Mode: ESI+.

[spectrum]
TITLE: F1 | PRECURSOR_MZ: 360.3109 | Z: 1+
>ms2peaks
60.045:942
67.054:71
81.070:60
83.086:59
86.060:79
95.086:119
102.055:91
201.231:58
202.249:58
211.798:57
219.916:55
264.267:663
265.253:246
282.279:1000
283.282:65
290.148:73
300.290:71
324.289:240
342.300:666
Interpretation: Tentative: Cer 20:0;O3 (C20H41NO4, [M+H]+). Only the total of carbons and double bonds is known. Retention time: 6.4 min.
Peak assignments: 342.300 C20H40NO3+ (loss of H2O) | 324.289 C20H38NO2+ (loss of 2 H2O) | 300.290 C18H38NO2+ (loss of C2H4O2) | 282.279 C18H36NO+ (loss of C2H6O3) | 265.253 C18H33O+ (loss of C2H9NO3) | 264.267 C18H34N+ (loss of C2H8O4) | 102.055 C4H8NO2+ | 95.086 C7H11+ | 86.060 C4H8NO+ | 83.086 C6H11+ | 81.070 C6H9+ | 67.054 C5H7+ | 60.045 C2H6NO+

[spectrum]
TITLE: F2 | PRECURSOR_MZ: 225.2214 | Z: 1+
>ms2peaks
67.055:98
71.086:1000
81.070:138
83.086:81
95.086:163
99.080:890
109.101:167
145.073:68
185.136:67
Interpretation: Composition C15H29O+; not identified further. Retention time: 6.4 min.
Peak assignments: 109.101 C8H13+ | 99.080 C6H11O+ | 95.086 C7H11+ | 83.086 C6H11+ | 81.070 C6H9+ | 71.086 C5H11+ | 67.055 C5H7+

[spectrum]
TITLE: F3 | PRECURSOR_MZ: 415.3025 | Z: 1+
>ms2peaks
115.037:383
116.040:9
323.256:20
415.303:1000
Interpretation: C21H44NaO6+; most likely C21H44O6 as [M+Na]+. No structure assigned. Retention time: 6.4 min.
Peak assignments: 415.303 C21H44NaO6+ (precursor) | 323.256 C18H36NaO3+ (loss of C3H8O3) | 115.037 C3H8NaO3+

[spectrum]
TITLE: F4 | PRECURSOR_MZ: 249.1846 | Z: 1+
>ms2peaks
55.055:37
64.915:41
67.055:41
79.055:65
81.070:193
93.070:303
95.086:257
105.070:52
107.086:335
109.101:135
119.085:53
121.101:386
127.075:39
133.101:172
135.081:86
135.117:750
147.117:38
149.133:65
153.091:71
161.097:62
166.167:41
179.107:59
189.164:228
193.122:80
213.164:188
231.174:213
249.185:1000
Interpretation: Composition C16H25O2+; not identified further. Retention time: 6.7 min.
Peak assignments: 249.185 C16H25O2+ (precursor) | 231.174 C16H23O+ (loss of H2O) | 213.164 C16H21+ (loss of 2 H2O) | 193.122 C12H17O2+ (loss of C4H8) | 189.164 C14H21+ (loss of C2H4O2) | 179.107 C11H15O2+ (loss of C5H10) | 161.097 C11H13O+ (loss of C5H12O) | 153.091 C9H13O2+ (loss of C7H12) | 149.133 C11H17+ | 147.117 C11H15+ | 135.117 C10H15+ | 135.081 C9H11O+ | 133.101 C10H13+ | 127.075 C7H11O2+ | 121.101 C9H13+ | 119.085 C9H11+ | 109.101 C8H13+ | 107.086 C8H11+ | 105.070 C8H9+ | 95.086 C7H11+ | 93.070 C7H9+ | 81.070 C6H9+ | 79.055 C6H7+ | 67.055 C5H7+ | 55.055 C4H7+

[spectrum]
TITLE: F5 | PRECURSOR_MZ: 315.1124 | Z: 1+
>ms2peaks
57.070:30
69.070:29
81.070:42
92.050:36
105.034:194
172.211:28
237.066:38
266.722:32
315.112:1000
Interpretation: C20H15N2O2+; most likely C20H14N2O2 as [M+H]+. No structure assigned. Retention time: 6.6 min.
Peak assignments: 315.112 C20H15N2O2+ (precursor) | 237.066 C14H9N2O2+ (loss of C6H6) | 105.034 C7H5O+ | 92.050 C6H6N+

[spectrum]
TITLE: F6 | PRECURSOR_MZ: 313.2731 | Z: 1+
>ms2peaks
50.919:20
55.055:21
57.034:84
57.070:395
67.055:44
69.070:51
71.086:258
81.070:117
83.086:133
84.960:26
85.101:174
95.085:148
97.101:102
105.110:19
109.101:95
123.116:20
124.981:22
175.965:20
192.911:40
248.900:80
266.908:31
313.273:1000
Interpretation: Composition C19H37O3+; not identified further. Likely class: Glycerolipids. Retention time: 6.4 min.
Peak assignments: 313.273 C19H37O3+ (precursor) | 123.116 C9H15+ | 109.101 C8H13+ | 97.101 C7H13+ | 95.085 C7H11+ | 85.101 C6H13+ | 83.086 C6H11+ | 81.070 C6H9+ | 71.086 C5H11+ | 69.070 C5H9+ | 67.055 C5H7+ | 57.070 C4H9+ | 57.034 C3H5O+ | 55.055 C4H7+

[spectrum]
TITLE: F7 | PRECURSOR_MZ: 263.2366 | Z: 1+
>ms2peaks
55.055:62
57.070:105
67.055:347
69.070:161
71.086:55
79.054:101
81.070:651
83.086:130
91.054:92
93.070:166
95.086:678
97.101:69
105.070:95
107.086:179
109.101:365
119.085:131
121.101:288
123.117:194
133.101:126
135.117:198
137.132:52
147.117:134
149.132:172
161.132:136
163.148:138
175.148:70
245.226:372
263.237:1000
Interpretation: Composition C18H31O+; not identified further. Retention time: 6.4 min.
Peak assignments: 263.237 C18H31O+ (precursor) | 245.226 C18H29+ (loss of H2O) | 175.148 C13H19+ (loss of C5H12O) | 163.148 C12H19+ | 161.132 C12H17+ | 149.132 C11H17+ | 147.117 C11H15+ | 137.132 C10H17+ | 135.117 C10H15+ | 133.101 C10H13+ | 123.117 C9H15+ | 121.101 C9H13+ | 119.085 C9H11+ | 109.101 C8H13+ | 107.086 C8H11+ | 105.070 C8H9+ | 97.101 C7H13+ | 95.086 C7H11+ | 93.070 C7H9+ | 91.054 C7H7+ | 83.086 C6H11+ | 81.070 C6H9+ | 79.054 C6H7+ | 71.086 C5H11+ | 69.070 C5H9+ | 67.055 C5H7+ | 57.070 C4H9+ | 55.055 C4H7+

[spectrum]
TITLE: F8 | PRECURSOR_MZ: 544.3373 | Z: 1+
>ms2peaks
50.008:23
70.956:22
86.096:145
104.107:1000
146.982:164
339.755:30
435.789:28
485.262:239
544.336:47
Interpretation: C26H52NNaO7P+; most likely C26H52NO7P as [M+Na]+. No structure assigned. Likely class: Glycerophospholipids. Retention time: 6.4 min.
Peak assignments: 544.336 C26H52NNaO7P+ (precursor) | 485.262 C23H43NaO7P+ (loss of C3H9N) | 146.982 C2H5NaO4P+ | 104.107 C5H14NO+ | 86.096 C5H12N+

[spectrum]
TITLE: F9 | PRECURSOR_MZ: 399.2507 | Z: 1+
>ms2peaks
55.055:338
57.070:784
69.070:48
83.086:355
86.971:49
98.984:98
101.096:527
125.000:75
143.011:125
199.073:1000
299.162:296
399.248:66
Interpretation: Best structure, with high confidence: Tri(butoxyethyl)phosphate, CCCCOCCOP(=O)(OCCOCCCC)OCCOCCCC (C18H39O7P, [M+H]+). Retention time: 6.5 min.
Structure candidates for C18H39O7P [M+H]+, most likely first: Tri(butoxyethyl)phosphate, CCCCOCCOP(=O)(OCCOCCCC)OCCOCCCC (97%) | something else (3%)
Peak assignments: 399.248 C18H40O7P+ (precursor) | 299.162 C12H28O6P+ (*OP(=O)(OCCOCCCC)OCCOCCCC) | 199.073 C6H16O5P+ | 143.011 C2H8O5P+ | 125.000 C2H6O4P+ | 101.096 C6H13O+ (*CCOCCCC) | 98.984 H4O4P+ | 83.086 C6H11+ | 69.070 C5H9+ | 57.070 C4H9+ (*CCCC) | 55.055 C4H7+

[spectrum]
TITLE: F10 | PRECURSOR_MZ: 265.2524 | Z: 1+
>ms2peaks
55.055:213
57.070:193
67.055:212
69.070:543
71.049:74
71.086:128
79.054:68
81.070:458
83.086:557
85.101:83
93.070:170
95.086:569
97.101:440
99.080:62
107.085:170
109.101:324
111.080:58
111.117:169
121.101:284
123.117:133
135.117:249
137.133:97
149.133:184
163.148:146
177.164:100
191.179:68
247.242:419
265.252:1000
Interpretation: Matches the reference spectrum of FA 18:1: C18H34O2, ion [M+H-H2O]+. Retention time: 6.8 min.
Peak assignments: 265.252 C18H33O+ (precursor) | 247.242 C18H31+ (loss of H2O) | 191.179 C14H23+ (loss of C4H10O) | 177.164 C13H21+ (loss of C5H12O) | 163.148 C12H19+ | 149.133 C11H17+ | 137.133 C10H17+ | 135.117 C10H15+ | 123.117 C9H15+ | 121.101 C9H13+ | 111.117 C8H15+ | 111.080 C7H11O+ | 109.101 C8H13+ | 107.085 C8H11+ | 99.080 C6H11O+ | 97.101 C7H13+ | 95.086 C7H11+ | 93.070 C7H9+ | 85.101 C6H13+ | 83.086 C6H11+ | 81.070 C6H9+ | 79.054 C6H7+ | 71.086 C5H11+ | 71.049 C4H7O+ | 69.070 C5H9+ | 67.055 C5H7+ | 57.070 C4H9+ | 55.055 C4H7+

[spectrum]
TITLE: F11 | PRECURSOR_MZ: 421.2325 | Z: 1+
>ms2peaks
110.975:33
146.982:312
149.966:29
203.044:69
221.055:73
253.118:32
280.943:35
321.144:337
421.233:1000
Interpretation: C18H39NaO7P+; most likely C18H39O7P as [M+Na]+. No structure assigned. Retention time: 6.5 min.
Structure candidates for C18H39O7P [M+Na]+, most likely first: Tri(butoxyethyl)phosphate, CCCCOCCOP(=O)(OCCOCCCC)OCCOCCCC (17%) | something else (83%)
Peak assignments: 421.233 C18H39NaO7P+ (precursor) | 321.144 C12H27NaO6P+ | 221.055 C6H15NaO5P+ | 203.044 C6H13NaO4P+ | 146.982 C2H5NaO4P+

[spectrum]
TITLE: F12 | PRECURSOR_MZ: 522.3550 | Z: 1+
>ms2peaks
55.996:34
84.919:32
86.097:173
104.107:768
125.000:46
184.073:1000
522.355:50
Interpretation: Level 3: LPC 18:1 | C26H52NO7P | [M+H]+. Retention time: 6.5 min.
Peak assignments: 522.355 C26H53NO7P+ (precursor) | 184.073 C5H15NO4P+ | 125.000 C2H6O4P+ | 104.107 C5H14NO+ | 86.097 C5H12N+

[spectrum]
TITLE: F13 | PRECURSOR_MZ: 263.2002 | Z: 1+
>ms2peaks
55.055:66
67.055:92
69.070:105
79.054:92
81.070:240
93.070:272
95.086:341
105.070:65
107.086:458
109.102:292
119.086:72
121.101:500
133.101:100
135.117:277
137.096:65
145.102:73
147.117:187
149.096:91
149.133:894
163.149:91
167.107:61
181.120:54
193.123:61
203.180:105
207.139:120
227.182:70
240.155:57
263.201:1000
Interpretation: Composition C17H27O2+; not identified further. Retention time: 6.7 min.
Peak assignments: 263.201 C17H27O2+ (precursor) | 207.139 C13H19O2+ (loss of C4H8) | 203.180 C15H23+ (loss of C2H4O2) | 193.123 C12H17O2+ (loss of C5H10) | 167.107 C10H15O2+ (loss of C7H12) | 163.149 C12H19+ | 149.133 C11H17+ | 149.096 C10H13O+ | 147.117 C11H15+ | 145.102 C11H13+ | 137.096 C9H13O+ | 135.117 C10H15+ | 133.101 C10H13+ | 121.101 C9H13+ | 119.086 C9H11+ | 109.102 C8H13+ | 107.086 C8H11+ | 105.070 C8H9+ | 95.086 C7H11+ | 93.070 C7H9+ | 81.070 C6H9+ | 79.054 C6H7+ | 69.070 C5H9+ | 67.055 C5H7+ | 55.055 C4H7+

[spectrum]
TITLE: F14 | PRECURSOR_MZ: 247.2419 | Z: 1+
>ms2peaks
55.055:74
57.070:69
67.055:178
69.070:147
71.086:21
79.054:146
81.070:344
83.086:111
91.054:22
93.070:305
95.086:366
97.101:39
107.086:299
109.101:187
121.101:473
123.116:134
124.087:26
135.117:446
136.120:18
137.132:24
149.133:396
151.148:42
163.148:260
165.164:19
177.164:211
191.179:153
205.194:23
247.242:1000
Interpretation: Composition C18H31+; not identified further. Retention time: 6.8 min.
Peak assignments: 247.242 C18H31+ (precursor) | 191.179 C14H23+ (loss of C4H8) | 177.164 C13H21+ (loss of C5H10) | 165.164 C12H21+ (loss of C6H10) | 163.148 C12H19+ (loss of C6H12) | 151.148 C11H19+ (loss of C7H12) | 149.133 C11H17+ (loss of C7H14) | 137.132 C10H17+ | 135.117 C10H15+ | 123.116 C9H15+ | 121.101 C9H13+ | 109.101 C8H13+ | 107.086 C8H11+ | 97.101 C7H13+ | 95.086 C7H11+ | 93.070 C7H9+ | 91.054 C7H7+ | 83.086 C6H11+ | 81.070 C6H9+ | 79.054 C6H7+ | 71.086 C5H11+ | 69.070 C5H9+ | 67.055 C5H7+ | 57.070 C4H9+ | 55.055 C4H7+

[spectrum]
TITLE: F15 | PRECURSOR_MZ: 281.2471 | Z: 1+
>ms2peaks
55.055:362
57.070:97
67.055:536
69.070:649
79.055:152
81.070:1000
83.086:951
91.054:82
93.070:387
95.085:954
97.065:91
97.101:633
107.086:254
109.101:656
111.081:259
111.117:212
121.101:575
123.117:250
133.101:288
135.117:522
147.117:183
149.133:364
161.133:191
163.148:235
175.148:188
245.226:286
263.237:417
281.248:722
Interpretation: Composition C18H33O2+; not identified further. Retention time: 6.5 min.
Peak assignments: 281.248 C18H33O2+ (precursor) | 263.237 C18H31O+ (loss of H2O) | 245.226 C18H29+ (loss of 2 H2O) | 163.148 C12H19+ | 149.133 C11H17+ | 147.117 C11H15+ | 135.117 C10H15+ | 133.101 C10H13+ | 123.117 C9H15+ | 121.101 C9H13+ | 111.117 C8H15+ | 111.081 C7H11O+ | 109.101 C8H13+ | 107.086 C8H11+ | 97.101 C7H13+ | 97.065 C6H9O+ | 95.085 C7H11+ | 93.070 C7H9+ | 91.054 C7H7+ | 83.086 C6H11+ | 81.070 C6H9+ | 79.055 C6H7+ | 69.070 C5H9+ | 67.055 C5H7+ | 57.070 C4H9+ | 55.055 C4H7+

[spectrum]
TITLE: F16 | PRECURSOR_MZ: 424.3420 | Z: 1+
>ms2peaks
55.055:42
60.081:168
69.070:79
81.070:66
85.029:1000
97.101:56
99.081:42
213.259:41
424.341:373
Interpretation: Composition C25H46NO4+; not identified further. Likely class: Fatty Acyls. Retention time: 6.6 min.
Peak assignments: 424.341 C25H46NO4+ (precursor) | 99.081 C6H11O+ | 97.101 C7H13+ | 85.029 C4H5O2+ | 81.070 C6H9+ | 69.070 C5H9+ | 60.081 C3H10N+ | 55.055 C4H7+

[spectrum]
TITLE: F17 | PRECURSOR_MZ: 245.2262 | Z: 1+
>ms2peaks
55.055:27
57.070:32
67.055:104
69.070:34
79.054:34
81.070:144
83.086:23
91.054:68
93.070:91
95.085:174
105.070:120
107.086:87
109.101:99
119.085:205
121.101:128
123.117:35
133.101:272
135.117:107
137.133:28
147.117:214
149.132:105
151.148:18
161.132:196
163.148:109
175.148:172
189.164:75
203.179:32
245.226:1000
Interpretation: Composition C18H29+; not identified further. Retention time: 6.5 min.
Peak assignments: 245.226 C18H29+ (precursor) | 203.179 C15H23+ (loss of C3H6) | 189.164 C14H21+ (loss of C4H8) | 175.148 C13H19+ (loss of C5H10) | 163.148 C12H19+ (loss of C6H10) | 161.132 C12H17+ (loss of C6H12) | 151.148 C11H19+ (loss of C7H10) | 149.132 C11H17+ (loss of C7H12) | 147.117 C11H15+ (loss of C7H14) | 137.133 C10H17+ | 135.117 C10H15+ | 133.101 C10H13+ | 123.117 C9H15+ | 121.101 C9H13+ | 119.085 C9H11+ | 109.101 C8H13+ | 107.086 C8H11+ | 105.070 C8H9+ | 95.085 C7H11+ | 93.070 C7H9+ | 91.054 C7H7+ | 83.086 C6H11+ | 81.070 C6H9+ | 79.054 C6H7+ | 69.070 C5H9+ | 67.055 C5H7+ | 57.070 C4H9+ | 55.055 C4H7+

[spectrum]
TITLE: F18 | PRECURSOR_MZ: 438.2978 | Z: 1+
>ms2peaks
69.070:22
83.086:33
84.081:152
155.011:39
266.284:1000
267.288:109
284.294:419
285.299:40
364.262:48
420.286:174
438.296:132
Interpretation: [M+H]+ of LPE O-16:1, C21H44NO6P; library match, given at the level the spectrum supports. The chain is known only by its carbons and double bonds. Retention time: 6.4 min.
Peak assignments: 438.296 C21H45NO6P+ (precursor) | 420.286 C21H43NO5P+ (loss of H2O) | 364.262 C18H39NO4P+ (loss of C3H6O2) | 284.294 C18H38NO+ | 266.284 C18H36N+ | 155.011 C3H8O5P+ | 84.081 C5H10N+ | 83.086 C6H11+

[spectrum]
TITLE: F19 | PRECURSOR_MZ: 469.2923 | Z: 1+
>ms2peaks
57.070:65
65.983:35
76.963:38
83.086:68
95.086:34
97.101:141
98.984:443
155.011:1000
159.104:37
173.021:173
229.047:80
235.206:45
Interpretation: [M+H]+ of LPG O-16:1, C22H45O8P. Retention time: 6.7 min.
Peak assignments: 235.206 C16H27O+ | 229.047 C6H14O7P+ | 173.021 C3H10O6P+ | 155.011 C3H8O5P+ | 98.984 H4O4P+ | 97.101 C7H13+ | 83.086 C6H11+ | 57.070 C4H9+

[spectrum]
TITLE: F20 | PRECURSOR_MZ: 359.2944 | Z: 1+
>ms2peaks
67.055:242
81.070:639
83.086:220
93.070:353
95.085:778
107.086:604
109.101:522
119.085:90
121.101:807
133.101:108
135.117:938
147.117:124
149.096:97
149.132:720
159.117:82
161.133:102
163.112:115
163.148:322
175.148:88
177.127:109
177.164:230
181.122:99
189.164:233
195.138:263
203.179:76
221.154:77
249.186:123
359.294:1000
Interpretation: Putatively Lithocholic acid (C24H40O3, [M+H-H2O]+): CC(CCC(=O)O)C1CCC2C3CCC4CC(O)CCC4(C)C3CCC12C. Retention time: 6.6 min.
Peak assignments: 359.294 C24H39O2+ (precursor) | 249.186 C16H25O2+ | 221.154 C14H21O2+ | 203.179 C15H23+ | 195.138 C12H19O2+ | 189.164 C14H21+ | 181.122 C11H17O2+ | 177.164 C13H21+ | 177.127 C12H17O+ | 175.148 C13H19+ | 163.148 C12H19+ | 163.112 C11H15O+ | 161.133 C12H17+ | 159.117 C12H15+ | 149.132 C11H17+ | 149.096 C10H13O+ | 147.117 C11H15+ | 135.117 C10H15+ | 133.101 C10H13+ | 121.101 C9H13+ | 119.085 C9H11+ | 109.101 C8H13+ | 107.086 C8H11+ | 95.085 C7H11+ | 93.070 C7H9+ | 83.086 C6H11+ | 81.070 C6H9+ | 67.055 C5H7+

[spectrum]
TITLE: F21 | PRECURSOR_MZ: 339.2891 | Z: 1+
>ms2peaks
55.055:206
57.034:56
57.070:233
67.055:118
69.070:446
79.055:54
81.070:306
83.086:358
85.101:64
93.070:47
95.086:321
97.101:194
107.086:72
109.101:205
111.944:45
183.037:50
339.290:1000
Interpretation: C21H39O3+; most likely C21H40O4 as [M+H-H2O]+. No structure assigned. Retention time: 6.6 min.
Peak assignments: 339.290 C21H39O3+ (precursor) | 109.101 C8H13+ | 107.086 C8H11+ | 97.101 C7H13+ | 95.086 C7H11+ | 93.070 C7H9+ | 85.101 C6H13+ | 83.086 C6H11+ | 81.070 C6H9+ | 79.055 C6H7+ | 69.070 C5H9+ | 67.055 C5H7+ | 57.070 C4H9+ | 57.034 C3H5O+ | 55.055 C4H7+

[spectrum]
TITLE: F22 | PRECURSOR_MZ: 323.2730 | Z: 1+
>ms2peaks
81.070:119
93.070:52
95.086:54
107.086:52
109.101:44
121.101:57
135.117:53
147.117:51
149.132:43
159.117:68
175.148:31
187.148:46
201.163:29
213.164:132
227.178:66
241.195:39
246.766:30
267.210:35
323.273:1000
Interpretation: Composition C24H35+; not identified further. Retention time: 6.6 min.
Peak assignments: 323.273 C24H35+ (precursor) | 267.210 C20H27+ (loss of C4H8) | 241.195 C18H25+ (loss of C6H10) | 227.178 C17H23+ (loss of C7H12) | 213.164 C16H21+ | 201.163 C15H21+ | 187.148 C14H19+ | 175.148 C13H19+ | 159.117 C12H15+ | 149.132 C11H17+ | 147.117 C11H15+ | 135.117 C10H15+ | 121.101 C9H13+ | 109.101 C8H13+ | 107.086 C8H11+ | 95.086 C7H11+ | 93.070 C7H9+ | 81.070 C6H9+

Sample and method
Organism: Rattus norvegicus
MS platform: Q Exactive
Preparation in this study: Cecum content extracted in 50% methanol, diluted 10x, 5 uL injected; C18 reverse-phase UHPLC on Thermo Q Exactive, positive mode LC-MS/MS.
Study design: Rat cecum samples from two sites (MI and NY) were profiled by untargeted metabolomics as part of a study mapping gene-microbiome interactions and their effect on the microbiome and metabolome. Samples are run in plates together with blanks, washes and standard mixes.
Material: cecum
Setting: site NY
Extract: 50% MeOH
Method: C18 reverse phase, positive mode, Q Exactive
Study: CMI - SEED - Cecum Metabolomics
Accession: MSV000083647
